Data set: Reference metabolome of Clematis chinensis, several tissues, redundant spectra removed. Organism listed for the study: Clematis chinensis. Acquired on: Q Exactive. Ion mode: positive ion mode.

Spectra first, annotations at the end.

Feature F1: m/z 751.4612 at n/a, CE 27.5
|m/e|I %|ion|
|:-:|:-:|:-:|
|71.0498|41|C4H7O+|
|85.0289|100|C4H5O2+|
|95.0859|36|C7H11+|
|115.0390|39|C5H7O3+|
|119.0856|33|C9H11+|
|129.0546|32|C6H9O3+|
|189.1637|34|C14H21+|
|203.1791|38|C15H23+|
|437.3406|70|C30H45O2+|
|455.3511|33|C30H47O3+|
Feature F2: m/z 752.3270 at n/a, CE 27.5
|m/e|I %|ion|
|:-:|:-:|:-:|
|137.0597|100|C8H9O2+|
|151.0750|18|C9H11O2+|
|161.0596|36|C10H9O2+|
|175.0753|18|C11H11O2+|
|189.0911|15|C12H13O2+|
|297.1124|13|C18H17O4+|
|329.1388|16|C19H21O5+|
|355.1536|18|C21H23O5+|
|367.1529|20|C22H23O5+|
|397.1641|42|C23H25O6+|
Feature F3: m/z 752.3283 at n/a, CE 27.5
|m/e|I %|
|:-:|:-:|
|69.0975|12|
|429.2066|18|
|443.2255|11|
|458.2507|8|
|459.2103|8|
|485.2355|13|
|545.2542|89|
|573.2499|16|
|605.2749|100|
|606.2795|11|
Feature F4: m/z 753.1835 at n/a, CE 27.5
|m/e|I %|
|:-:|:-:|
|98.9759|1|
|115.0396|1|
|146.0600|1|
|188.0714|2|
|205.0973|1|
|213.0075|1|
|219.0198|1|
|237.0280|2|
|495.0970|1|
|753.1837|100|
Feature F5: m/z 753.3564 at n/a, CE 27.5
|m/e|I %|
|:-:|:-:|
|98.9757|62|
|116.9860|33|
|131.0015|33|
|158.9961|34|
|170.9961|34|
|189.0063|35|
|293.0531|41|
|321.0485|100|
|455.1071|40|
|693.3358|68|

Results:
F1 (751.4612): [M+H]+, C41H66O12, CC1OC(OC2C(OC3CCC4(C)C(CCC5(C)C4CC=C4C6CC(C)(C)CCC6(C(=O)O)CCC45C)C3(C)CO)OCC(O)C2O)C(O)C(O)C1O, alpha-Hederin [level 2] Could also be Pulchinenoside A (C=C(C)C1CCC2(C(=O)O)CCC3(C)C(CCC4C5(C)CCC(OC6OCC(O)C(O)C6OC6OC(C)C(O)C(O)C6O)C(C)(CO)C5CCC43C)C12). (Prenol lipids)
F2 (752.3270): C40H50NO13+; most likely C40H46O13 as [M+NH4]+. No structure assigned.
F3 (752.3283): No annotation.
F4 (753.1835): Unknown.
F5 (753.3564): Unknown.
